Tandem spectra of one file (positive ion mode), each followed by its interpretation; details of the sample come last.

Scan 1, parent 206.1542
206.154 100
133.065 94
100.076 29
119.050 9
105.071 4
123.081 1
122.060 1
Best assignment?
C13H20NO+; most likely C13H19NO as [M+H]+. No structure assigned. Likely class: Benzene and substituted derivatives. (p = 0.99). Eluted at 4.9 min.
Fragment ions: 206.154 = C13H20NO+ precursor; 133.065 = C9H9O+ (loss of C4H11N); 119.050 = C8H7O+ (loss of C5H13N); 105.071 = C8H9+ (loss of C5H11NO); 100.076 = C5H10NO+ (loss of C8H10)

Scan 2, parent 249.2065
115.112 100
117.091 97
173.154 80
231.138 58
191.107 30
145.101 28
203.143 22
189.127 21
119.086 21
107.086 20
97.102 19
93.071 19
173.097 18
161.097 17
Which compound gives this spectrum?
C13H29O4+; most likely C13H28O4 as [M+H]+. No structure assigned. Likely class: Organooxygen compounds. (p = 0.97). Eluted at 4.7 min.
Fragment ions: 173.154 = C10H21O2+ (loss of C3H8O2); 119.086 = C9H11+ (loss of C4H18O4); 117.091 = C6H13O2+ (loss of C7H16O2); 115.112 = C7H15O+ (loss of C6H14O3); 107.086 = C8H11+ (loss of C5H18O4); 97.102 = C7H13+ (loss of C6H16O4); 93.071 = C7H9+ (loss of C6H20O4)

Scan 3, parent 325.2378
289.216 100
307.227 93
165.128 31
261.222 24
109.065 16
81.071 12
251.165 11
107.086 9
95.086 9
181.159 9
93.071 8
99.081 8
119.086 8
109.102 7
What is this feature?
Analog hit: FA 18:2;O | [M+H]+ | delta +27.9949 | +CO. 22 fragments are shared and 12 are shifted. So [M+H]+ of C19H32O4. Treat the relationship as a lead only. Eluted at 4.9 min.
Fragment ions: 307.227 = C19H31O3+ (loss of H2O); 289.216 = C19H29O2+ (loss of 2 H2O); 261.222 = C18H29O+ (loss of CH2O2 + H2O); 251.165 = C15H23O3+ (loss of C4H10O); 181.159 = C12H21O+ (loss of C7H12O3); 165.128 = C11H17O+ (loss of C8H16O3); 119.086 = C9H11+; 109.102 = C8H13+; 109.065 = C7H9O+; 107.086 = C8H11+; 99.081 = C6H11O+; 95.086 = C7H11+; 93.071 = C7H9+; 81.071 = C6H9+

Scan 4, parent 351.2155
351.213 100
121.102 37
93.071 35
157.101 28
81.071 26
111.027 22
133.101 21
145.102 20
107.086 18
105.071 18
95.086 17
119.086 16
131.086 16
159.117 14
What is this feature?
Tentative: 4-acetyloxy-8-(3-oxo-2-pent-2-enylcyclopenten-1-yl)octanoic acid (C20H30O5, [M+H]+), CCC=CCC1=C(CCCCC(CCC(=O)O)OC(C)=O)CCC1=O, or a close isomer. Alternative with the same formula: CC1C2=CC(=O)OC2(O)CC2C1C(O)CC1C(C)(CO)CCCC21C. Compound class: Lipids and lipid-like molecules > Fatty Acyls. Eluted at 4.6 min.
Fragment ions: 159.117 = C12H15+ (loss of C8H16O5); 157.101 = C12H13+ (loss of C8H18O5); 145.102 = C11H13+; 133.101 = C10H13+; 131.086 = C10H11+; 121.102 = C9H13+; 119.086 = C9H11+; 107.086 = C8H11+; 105.071 = C8H9+; 95.086 = C7H11+; 93.071 = C7H9+; 81.071 = C6H9+

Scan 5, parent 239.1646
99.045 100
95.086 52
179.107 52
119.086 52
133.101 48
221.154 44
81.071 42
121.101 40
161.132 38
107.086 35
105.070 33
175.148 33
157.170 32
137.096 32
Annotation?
Composition C14H23O3+; not identified further. (p = 1.00). Eluted at 4.8 min.
Fragment ions: 221.154 = C14H21O2+ (loss of H2O); 179.107 = C11H15O2+ (loss of C3H8O); 175.148 = C13H19+ (loss of CH2O2 + H2O); 161.132 = C12H17+ (loss of C2H6O3); 137.096 = C9H13O+ (loss of C5H10O2); 133.101 = C10H13+ (loss of C4H10O3); 121.101 = C9H13+ (loss of C5H10O3); 119.086 = C9H11+ (loss of C5H12O3); 107.086 = C8H11+ (loss of C6H12O3); 105.070 = C8H9+ (loss of C6H14O3); 99.045 = C5H7O2+ (loss of C9H16O); 95.086 = C7H11+ (loss of C7H12O3); 81.071 = C6H9+ (loss of C8H14O3)

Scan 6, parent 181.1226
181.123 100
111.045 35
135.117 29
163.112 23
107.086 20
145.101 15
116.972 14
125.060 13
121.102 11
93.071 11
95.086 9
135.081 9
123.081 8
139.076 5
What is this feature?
C11H17O2+; most likely C11H16O2 as [M+H]+. No structure assigned. (p = 0.83). Eluted at 4.7 min.
Fragment ions: 181.123 = C11H17O2+ precursor; 163.112 = C11H15O+ (loss of H2O); 145.101 = C11H13+ (loss of 2 H2O); 139.076 = C8H11O2+ (loss of C3H6); 135.117 = C10H15+ (loss of CH2O2); 135.081 = C9H11O+ (loss of C2H6O); 125.060 = C7H9O2+ (loss of C4H8); 123.081 = C8H11O+ (loss of C3H6O); 121.102 = C9H13+ (loss of C2H4O2); 111.045 = C6H7O2+ (loss of C5H10); 107.086 = C8H11+ (loss of C3H6O2); 95.086 = C7H11+ (loss of C4H6O2); 93.071 = C7H9+ (loss of C4H8O2)

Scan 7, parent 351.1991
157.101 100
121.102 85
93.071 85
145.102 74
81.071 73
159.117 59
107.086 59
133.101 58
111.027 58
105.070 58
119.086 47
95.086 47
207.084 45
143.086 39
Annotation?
Level 4: C20H31O3S+. Eluted at 4.7 min.
Fragment ions: 207.084 = C12H15OS+ (loss of C8H16O2); 159.117 = C12H15+ (loss of C8H16O3S); 157.101 = C12H13+ (loss of C8H18O3S); 145.102 = C11H13+; 143.086 = C11H11+; 133.101 = C10H13+; 121.102 = C9H13+; 119.086 = C9H11+; 111.027 = C6H7S+; 107.086 = C8H11+; 105.070 = C8H9+; 95.086 = C7H11+; 93.071 = C7H9+; 81.071 = C6H9+

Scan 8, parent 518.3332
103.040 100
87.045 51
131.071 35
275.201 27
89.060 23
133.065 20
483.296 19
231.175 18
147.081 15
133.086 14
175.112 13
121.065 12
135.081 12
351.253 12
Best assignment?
C26H48NO9+; most likely C26H44O9 as [M+NH4]+. No structure assigned. (p = 0.96). Eluted at 4.9 min.
Fragment ions: 483.296 = C26H43O8+ (loss of H2O + NH3); 351.253 = C21H35O4+ (loss of C5H13NO5); 275.201 = C18H27O2+; 231.175 = C16H23O+; 175.112 = C12H15O+; 147.081 = C10H11O+; 135.081 = C9H11O+; 133.086 = C6H13O3+; 133.065 = C9H9O+; 131.071 = C6H11O3+; 121.065 = C8H9O+; 103.040 = C4H7O3+; 89.060 = C4H9O2+; 87.045 = C4H7O2+

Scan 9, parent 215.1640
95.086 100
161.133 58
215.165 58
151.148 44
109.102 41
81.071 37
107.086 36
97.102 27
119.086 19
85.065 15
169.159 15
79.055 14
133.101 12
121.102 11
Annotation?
C12H23O3+; most likely C12H22O3 as [M+H]+. No structure assigned. (p = 0.88). Eluted at 4.8 min.
Fragment ions: 215.165 = C12H23O3+ precursor; 169.159 = C11H21O+ (loss of CH2O2); 161.133 = C12H17+ (loss of 3 H2O); 151.148 = C11H19+ (loss of CH2O2 + H2O); 133.101 = C10H13+ (loss of C2H10O3); 121.102 = C9H13+ (loss of C3H10O3); 119.086 = C9H11+ (loss of C3H12O3); 109.102 = C8H13+ (loss of C4H10O3); 107.086 = C8H11+ (loss of C4H12O3); 97.102 = C7H13+ (loss of C5H10O3); 95.086 = C7H11+ (loss of C5H12O3); 85.065 = C5H9O+ (loss of C7H14O2); 81.071 = C6H9+ (loss of C6H14O3); 79.055 = C6H7+ (loss of C6H16O3)

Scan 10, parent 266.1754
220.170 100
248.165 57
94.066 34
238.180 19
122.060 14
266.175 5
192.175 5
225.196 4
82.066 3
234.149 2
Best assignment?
C15H24NO3+; most likely C15H23NO3 as [M+H]+. No structure assigned. (p = 0.99). Eluted at 4.9 min.
Fragment ions: 266.175 = C15H24NO3+ precursor; 248.165 = C15H22NO2+ (loss of H2O); 238.180 = C14H24NO2+ (loss of CO); 220.170 = C14H22NO+ (loss of CH2O2); 192.175 = C13H22N+ (loss of C2H2O3); 122.060 = C7H8NO+ (loss of C8H16O2); 94.066 = C6H8N+ (loss of C9H16O3)

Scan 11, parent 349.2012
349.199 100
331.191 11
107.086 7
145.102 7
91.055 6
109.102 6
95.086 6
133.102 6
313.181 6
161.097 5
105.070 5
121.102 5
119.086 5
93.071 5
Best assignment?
Unknown. Eluted at 4.9 min.

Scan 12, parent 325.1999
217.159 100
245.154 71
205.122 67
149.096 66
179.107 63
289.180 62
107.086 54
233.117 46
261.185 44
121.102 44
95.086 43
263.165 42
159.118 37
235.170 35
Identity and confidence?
Composition C18H29O5+; not identified further. (p = 1.00). Eluted at 4.7 min.
Fragment ions: 289.180 = C18H25O3+ (loss of 2 H2O); 263.165 = C16H23O3+ (loss of C2H6O2); 261.185 = C17H25O2+ (loss of CH2O2 + H2O); 245.154 = C16H21O2+ (loss of C2H8O3); 235.170 = C15H23O2+ (loss of C3H6O3); 217.159 = C15H21O+ (loss of C3H8O4); 205.122 = C13H17O2+ (loss of C5H12O3); 179.107 = C11H15O2+ (loss of C7H14O3); 159.118 = C12H15+ (loss of C6H14O5); 149.096 = C10H13O+ (loss of C8H16O4); 121.102 = C9H13+; 107.086 = C8H11+; 95.086 = C7H11+

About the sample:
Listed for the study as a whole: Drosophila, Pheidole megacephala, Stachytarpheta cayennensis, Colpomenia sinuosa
MS platform: Q Exactive
Preparation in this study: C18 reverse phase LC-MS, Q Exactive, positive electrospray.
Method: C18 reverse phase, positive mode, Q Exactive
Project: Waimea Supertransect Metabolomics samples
